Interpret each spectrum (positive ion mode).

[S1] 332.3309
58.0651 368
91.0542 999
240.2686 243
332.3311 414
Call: Ion formula C23H42N+; adduct and structure open. Class: Benzene and substituted derivatives. Estimated probability 1.00. Observed at 18.8 min. CE 50.
Assigned peaks: 58.0651: C3H8N+; 91.0542: C7H7+; 240.2686: C16H34N+ loss of C7H8; 332.3311: C23H42N+ (precursor)

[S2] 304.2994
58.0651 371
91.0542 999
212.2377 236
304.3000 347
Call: Ion formula C21H38N+; adduct and structure open. Class: Benzene and substituted derivatives. Estimated probability 1.00. Observed at 18.8 min. CE 50.
Assigned peaks: 58.0651: C3H8N+; 91.0542: C7H7+; 212.2377: C14H30N+ loss of C7H8; 304.3000: C21H38N+ (precursor)

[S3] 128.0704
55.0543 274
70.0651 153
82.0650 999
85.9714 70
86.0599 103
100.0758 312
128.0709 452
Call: Ion formula C6H10NO2+; adduct and structure open. Estimated probability 1.00. Observed at 18.7 min. CE 50.
Assigned peaks: 55.0543: C4H7+ loss of C2H3NO2; 70.0651: C4H8N+ loss of C2H2O2; 82.0650: C5H8N+ loss of CH2O2; 86.0599: C4H8NO+ loss of C2H2O; 100.0758: C5H10NO+ loss of CO; 128.0709: C6H10NO2+ (precursor)

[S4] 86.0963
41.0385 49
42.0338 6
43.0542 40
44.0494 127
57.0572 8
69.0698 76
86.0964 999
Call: Ion formula C5H12N+; adduct and structure open. Possibly formed in the source. Estimated probability 1.00. Observed at 18.8 min. CE 50.
Assigned peaks: 41.0385: C3H5+ loss of C2H7N; 42.0338: C2H4N+ loss of C3H8; 43.0542: C3H7+ loss of C2H5N; 44.0494: C2H6N+ loss of C3H6; 69.0698: C5H9+ loss of NH3; 86.0964: C5H12N+ (precursor)

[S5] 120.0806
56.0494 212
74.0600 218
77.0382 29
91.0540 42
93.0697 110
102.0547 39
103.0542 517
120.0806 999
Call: Ion formula C8H10N+; adduct and structure open. Possibly formed in the source. Estimated probability 1.00. Observed at 18.8 min. CE 50.
Assigned peaks: 56.0494: C3H6N+ loss of C5H4; 77.0382: C6H5+ loss of C2H5N; 91.0540: C7H7+ loss of CH3N; 93.0697: C7H9+ loss of HCN; 103.0542: C8H7+ loss of NH3; 120.0806: C8H10N+ (precursor)

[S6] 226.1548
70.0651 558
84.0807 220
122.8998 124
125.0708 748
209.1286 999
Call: Likely formula C11H19N3O2 ([M+H]+, ion C11H20N3O2+). Class: Carboxylic acids and derivatives. Estimated probability 0.81. Observed at 18.8 min. CE 50.
Assigned peaks: 70.0651: C4H8N+ loss of C7H12N2O2; 84.0807: C5H10N+ loss of C6H10N2O2; 125.0708: C6H9N2O+ loss of C5H11NO; 209.1286: C11H17N2O2+ loss of NH3
Ranked candidates for C11H19N3O2 [M+H]+: 0.30 NCCCCC1NC(=O)C2CCCN2C1=O; 0.70 none of these

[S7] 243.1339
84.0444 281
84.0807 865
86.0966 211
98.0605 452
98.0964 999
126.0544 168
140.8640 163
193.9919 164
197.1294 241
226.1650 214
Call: Ion formula C11H19N2O4+; adduct and structure open. Estimated probability 0.99. Observed at 18.7 min. CE 50.
Assigned peaks: 84.0444: C4H6NO+ loss of C7H13NO3; 84.0807: C5H10N+ loss of C6H9NO4; 86.0966: C5H12N+ loss of C6H7NO4; 98.0605: C5H8NO+ loss of C6H11NO3; 98.0964: C6H12N+ loss of C5H7NO4; 126.0544: C6H8NO2+ loss of C5H11NO2

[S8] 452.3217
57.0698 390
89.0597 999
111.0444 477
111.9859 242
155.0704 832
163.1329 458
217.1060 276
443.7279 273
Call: [M+NH4]+ of C22H42O8: Bis[2-(2-butoxyethoxy)ethyl] hexandioate, CCCCOCCOCCOC(=O)CCCCC(=O)OCCOCCOCCCC, or an isomer much like it. Estimated probability 0.91. Observed at 18.8 min. CE 50.
Assigned peaks: 57.0698: C4H9+; 89.0597: C4H9O2+; 111.0444: C6H7O2+; 155.0704: C8H11O3+; 163.1329: C8H19O3+; 217.1060: C10H17O5+
Ranked candidates for C22H42O8 [M+NH4]+: 0.45 Bis[2-(2-butoxyethoxy)ethyl] hexandioate, CCCCOCCOCCOC(=O)CCCCC(=O)OCCOCCOCCCC; 0.55 none of these

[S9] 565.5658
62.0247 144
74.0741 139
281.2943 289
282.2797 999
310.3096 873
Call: Likely formula C36H72N2O2 ([M+H]+, ion C36H73N2O2+). Estimated probability 0.99. Observed at 18.7 min. CE 50.
Assigned peaks: 281.2943: C18H37N2+; 282.2797: C18H36NO+; 310.3096: C20H40NO+
Ranked candidates for C36H72N2O2 [M+H]+: 0.53 N-[2-(hexadecanoylamino)ethyl]octadecanamide, CCCCCCCCCCCCCCCCCC(=O)NCCNC(=O)CCCCCCCCCCCCCCC; 0.47 none of these

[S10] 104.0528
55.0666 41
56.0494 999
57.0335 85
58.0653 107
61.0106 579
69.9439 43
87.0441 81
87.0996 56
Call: Likely formula C4H9NS ([M+H]+, ion C4H10NS+). Estimated probability 0.92. Observed at 18.8 min. CE 50.
Assigned peaks: 56.0494: C3H6N+ loss of CH4S; 58.0653: C3H8N+ loss of CH2S; 61.0106: C2H5S+ loss of C2H5N
Ranked candidates for C4H9NS [M+H]+: 0.17 CSCCC=N (in silico); 0.10 1-(methylsulfanylmethyl)aziridine, CSCN1CC1; 0.05 N-(methylsulfanylmethyl)ethenamine, C=CNCSC; 0.68 none of these

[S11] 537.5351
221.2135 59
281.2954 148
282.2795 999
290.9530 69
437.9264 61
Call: Ion formula C34H69N2O2+; adduct and structure open. Estimated probability 0.99. Observed at 18.7 min. CE 50.
Assigned peaks: 281.2954: C18H37N2+; 282.2795: C18H36NO+
Ranked candidates for C34H68N2O2 [M+H]+: 0.10 N-[2-(hexadecanoylamino)ethyl]hexadecanamide, CCCCCCCCCCCCCCCC(=O)NCCNC(=O)CCCCCCCCCCCCCCC; 0.90 none of these

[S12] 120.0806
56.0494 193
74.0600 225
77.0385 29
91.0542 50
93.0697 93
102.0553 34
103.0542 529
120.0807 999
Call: Ion formula C8H10N+; adduct and structure open. Possibly formed in the source. Estimated probability 1.00. Observed at 18.7 min. CE 50.
Assigned peaks: 56.0494: C3H6N+ loss of C5H4; 77.0385: C6H5+ loss of C2H5N; 91.0542: C7H7+ loss of CH3N; 93.0697: C7H9+ loss of HCN; 103.0542: C8H7+ loss of NH3; 120.0807: C8H10N+ (precursor)

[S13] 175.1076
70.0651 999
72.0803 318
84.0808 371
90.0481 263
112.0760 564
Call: Ion formula C7H15N2O3+; adduct and structure open. Class: Carboxylic acids and derivatives. Estimated probability 0.99. Observed at 18.7 min. CE 50.
Assigned peaks: 70.0651: C4H8N+ loss of C3H7NO3; 72.0803: C4H10N+ loss of C3H5NO3; 84.0808: C5H10N+ loss of C2H5NO3; 112.0760: C6H10NO+ loss of CH5NO2
Ranked candidates for C7H14N2O3 [M+H]+: 0.20 N-epsilon-Formyl-L-lysine, NC(CCCCNC=O)C(=O)O; 0.80 none of these

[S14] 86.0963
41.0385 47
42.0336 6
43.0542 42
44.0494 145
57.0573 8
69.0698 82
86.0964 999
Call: Ion formula C5H12N+; adduct and structure open. Possibly formed in the source. Estimated probability 1.00. Observed at 18.7 min. CE 50.
Assigned peaks: 41.0385: C3H5+ loss of C2H7N; 42.0336: C2H4N+ loss of C3H8; 43.0542: C3H7+ loss of C2H5N; 44.0494: C2H6N+ loss of C3H6; 69.0698: C5H9+ loss of NH3; 86.0964: C5H12N+ (precursor)

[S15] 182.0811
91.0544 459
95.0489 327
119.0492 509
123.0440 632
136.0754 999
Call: Level 2: Tyrosine | C9H11NO3 | [M+H]+ | NC(Cc1ccc(O)cc1)C(=O)O. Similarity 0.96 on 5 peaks. Observed at 18.7 min. CE 50.
Assigned peaks: 91.0544: C7H7+ benzyl/tropylium; 95.0489: C6H7O+ (piece *c1ccc(O)cc1); 119.0492: C8H7O+ loss of CH5NO2; 123.0440: C7H7O2+ loss of C2H5NO; 136.0754: C8H10NO+ tyrosine immonium

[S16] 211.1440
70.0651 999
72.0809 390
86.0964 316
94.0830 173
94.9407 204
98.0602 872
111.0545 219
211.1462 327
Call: Ion formula C11H19N2O2+; adduct and structure open. Class: Carboxylic acids and derivatives. Estimated probability 1.00. Observed at 18.7 min. CE 50.
Assigned peaks: 70.0651: C4H8N+ loss of C7H11NO2; 72.0809: C4H10N+ loss of C7H9NO2; 86.0964: C5H12N+ loss of C6H7NO2; 98.0602: C5H8NO+ loss of C6H11NO; 111.0545: C5H7N2O+ loss of C6H12O; 211.1462: C11H19N2O2+ (precursor)

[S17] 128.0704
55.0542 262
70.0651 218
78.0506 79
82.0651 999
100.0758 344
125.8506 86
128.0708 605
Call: Ion formula C6H10NO2+; adduct and structure open. Estimated probability 1.00. Observed at 18.8 min. CE 50.
Assigned peaks: 55.0542: C4H7+ loss of C2H3NO2; 70.0651: C4H8N+ loss of C2H2O2; 82.0651: C5H8N+ loss of CH2O2; 100.0758: C5H10NO+ loss of CO; 128.0708: C6H10NO2+ (precursor)

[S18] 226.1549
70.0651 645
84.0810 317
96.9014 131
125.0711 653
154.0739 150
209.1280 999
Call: Likely formula C11H19N3O2 ([M+H]+, ion C11H20N3O2+). Class: Carboxylic acids and derivatives. Estimated probability 0.82. Observed at 18.7 min. CE 50.
Assigned peaks: 70.0651: C4H8N+ loss of C7H12N2O2; 84.0810: C5H10N+ loss of C6H10N2O2; 125.0711: C6H9N2O+ loss of C5H11NO; 154.0739: C7H10N2O2+•; 209.1280: C11H17N2O2+ loss of NH3
Ranked candidates for C11H19N3O2 [M+H]+: 0.30 NCCCCC1NC(=O)C2CCCN2C1=O; 0.70 none of these

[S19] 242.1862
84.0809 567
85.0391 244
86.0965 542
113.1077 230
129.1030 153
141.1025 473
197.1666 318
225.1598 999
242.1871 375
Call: Likely formula C12H23N3O2 ([M+H]+, ion C12H24N3O2+). Estimated probability 0.74. Observed at 18.8 min. CE 50.
Assigned peaks: 84.0809: C5H10N+ loss of C7H14N2O2; 85.0391: C3H5N2O+ loss of C9H19NO; 86.0965: C5H12N+ loss of C7H12N2O2; 113.1077: C6H13N2+ loss of C6H11NO2; 129.1030: C6H13N2O+ loss of C6H11NO; 141.1025: C7H13N2O+ loss of C5H11NO; 225.1598: C12H21N2O2+ loss of NH3; 242.1871: C12H24N3O2+ (precursor)
Ranked candidates for C12H23N3O2 [M+H]+: 0.34 3-(4-aminobutyl)-6-(2-methylpropyl)piperazine-2,5-dione, CC(C)CC1NC(=O)C(CCCCN)NC1=O; 0.12 3-(4-aminobutyl)-6-[(2S)-butan-2-yl]piperazine-2,5-dione, CCC(C)C1NC(=O)C(CCCCN)NC1=O (in silico); 0.54 none of these

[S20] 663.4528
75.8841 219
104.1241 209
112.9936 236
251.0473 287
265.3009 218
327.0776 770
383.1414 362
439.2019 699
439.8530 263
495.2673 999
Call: Not annotated. Observed at 18.8 min. CE 50.

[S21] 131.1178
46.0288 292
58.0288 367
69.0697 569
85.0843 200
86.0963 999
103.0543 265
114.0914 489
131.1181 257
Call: Likely formula C6H14N2O ([M+H]+, ion C6H15N2O+). Class: Carboxylic acids and derivatives. Estimated probability 0.97. Observed at 18.7 min. CE 50.
Assigned peaks: 46.0288: CH4NO+ loss of C5H11N; 58.0288: C2H4NO+ loss of C4H11N; 69.0697: C5H9+ loss of CH6N2O; 86.0963: C5H12N+ loss of CH3NO; 114.0914: C6H12NO+ loss of NH3; 131.1181: C6H15N2O+ (precursor)
Ranked candidates for C6H14N2O [M+H]+: 0.45 N-(5-aminopentyl)formamide, NCCCCCNC=O; 0.55 none of these

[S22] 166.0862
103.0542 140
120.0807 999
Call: Phenylalanine, C9H11NO2, [M+H]+, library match (level 2). SMILES NC(Cc1ccccc1)C(=O)O. Belongs to Organic acids and derivatives / Carboxylic acids and derivatives. Observed at 18.8 min. CE 50.
Assigned peaks: 103.0542: C8H7+ loss of CH5NO2; 120.0807: C8H10N+ loss of CH2O2

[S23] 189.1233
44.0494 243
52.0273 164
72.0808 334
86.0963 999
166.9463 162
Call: Likely formula C8H16N2O3 ([M+H]+, ion C8H17N2O3+). Class: Carboxylic acids and derivatives. Estimated probability 0.91. Observed at 18.8 min. CE 50.
Assigned peaks: 44.0494: C2H6N+ loss of C6H11NO3; 72.0808: C4H10N+ loss of C4H7NO3; 86.0963: C5H12N+ loss of C3H5NO3
Ranked candidates for C8H16N2O3 [M+H]+: 0.29 Gly-Ile, CCC(C)C(NC(=O)CN)C(=O)O; 0.71 none of these

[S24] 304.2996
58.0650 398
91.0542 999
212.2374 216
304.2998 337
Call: Ion formula C21H38N+; adduct and structure open. Class: Benzene and substituted derivatives. Estimated probability 1.00. Observed at 18.7 min. CE 50.
Assigned peaks: 58.0650: C3H8N+; 91.0542: C7H7+; 212.2374: C14H30N+ loss of C7H8; 304.2998: C21H38N+ (precursor)

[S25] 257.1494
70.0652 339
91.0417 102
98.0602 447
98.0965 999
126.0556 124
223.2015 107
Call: Likely formula C12H20N2O4 ([M+H]+, ion C12H21N2O4+). Class: Carboxylic acids and derivatives. Estimated probability 0.75. Observed at 18.8 min. CE 50.
Assigned peaks: 70.0652: C4H8N+ loss of C8H13NO4; 91.0417: C6H5N+•; 98.0602: C5H8NO+ loss of C7H13NO3; 98.0965: C6H12N+ loss of C6H9NO4; 126.0556: C6H8NO2+ loss of C6H13NO2
Ranked candidates for C12H20N2O4 [M+H]+: 0.10 CCC(C)C(NC(=O)CN1CCCC1=O)C(=O)O; 0.06 CC(C)CC(NC(=O)C1CCCN1C=O)C(=O)O (in silico); 0.05 CCC(C)C(NC(=O)C1CCCN1C=O)C(=O)O (in silico); 0.03 CC(C)CC(NC(=O)CN1CCCC1=O)C(=O)O; 0.76 none of these

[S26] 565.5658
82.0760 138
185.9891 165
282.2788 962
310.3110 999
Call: Ion formula C36H73N2O2+; adduct and structure open. Estimated probability 0.93. Observed at 18.8 min. CE 50.
Assigned peaks: 282.2788: C18H36NO+; 310.3110: C20H40NO+
Ranked candidates for C36H72N2O2 [M+H]+: 0.37 N-[2-(hexadecanoylamino)ethyl]octadecanamide, CCCCCCCCCCCCCCCCCC(=O)NCCNC(=O)CCCCCCCCCCCCCCC; 0.04 N-[4-(hexadecanoylamino)butyl]hexadecanamide, CCCCCCCCCCCCCCCC(=O)NCCCCNC(=O)CCCCCCCCCCCCCCC; 0.59 none of these

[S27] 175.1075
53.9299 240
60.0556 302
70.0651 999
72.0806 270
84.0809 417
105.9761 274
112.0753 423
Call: Ion formula C7H15N2O3+; adduct and structure open. Class: Carboxylic acids and derivatives. Estimated probability 0.99. Observed at 18.8 min. CE 50.
Assigned peaks: 70.0651: C4H8N+ loss of C3H7NO3; 72.0806: C4H10N+ loss of C3H5NO3; 84.0809: C5H10N+ loss of C2H5NO3; 112.0753: C6H10NO+ loss of CH5NO2
Ranked candidates for C7H14N2O3 [M+H]+: 0.19 N-epsilon-Formyl-L-lysine, NC(CCCCNC=O)C(=O)O; 0.81 none of these

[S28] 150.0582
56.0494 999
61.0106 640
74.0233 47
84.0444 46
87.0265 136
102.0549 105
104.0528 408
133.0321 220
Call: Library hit: Methionine; C5H11NO2S; [M+H]+; CSCCC(N)C(=O)O. Class: Carboxylic acids and derivatives. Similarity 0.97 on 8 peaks. Observed at 18.7 min. CE 50.
Assigned peaks: 56.0494: C3H6N+ loss of C2H6O2S; 61.0106: C2H5S+ loss of C3H7NO2; 74.0233: C2H4NO2+ loss of C3H8S; 84.0444: C4H6NO+ loss of CH6OS; 87.0265: C4H7S+ loss of CH5NO2; 102.0549: C4H8NO2+ loss of CH4S; 104.0528: C4H10NS+ loss of CH2O2; 133.0321: C5H9O2S+ loss of NH3

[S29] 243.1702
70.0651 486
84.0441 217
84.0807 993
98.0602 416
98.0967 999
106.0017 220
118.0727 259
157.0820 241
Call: Ion formula C12H23N2O3+; adduct and structure open. Estimated probability 0.96. Observed at 18.7 min. CE 50.
Assigned peaks: 70.0651: C4H8N+ loss of C8H15NO3; 84.0441: C4H6NO+ loss of C8H17NO2; 84.0807: C5H10N+ loss of C7H13NO3; 98.0602: C5H8NO+ loss of C7H15NO2; 98.0967: C6H12N+ loss of C6H11NO3

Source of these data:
Organism: Escherichia coli
Acquired on: Thermo Orbitrap Exploris 240
Material: culture supernatant
Strain: clinical isolate
Dose: 4x MIC
Time: 4 h
Dataset: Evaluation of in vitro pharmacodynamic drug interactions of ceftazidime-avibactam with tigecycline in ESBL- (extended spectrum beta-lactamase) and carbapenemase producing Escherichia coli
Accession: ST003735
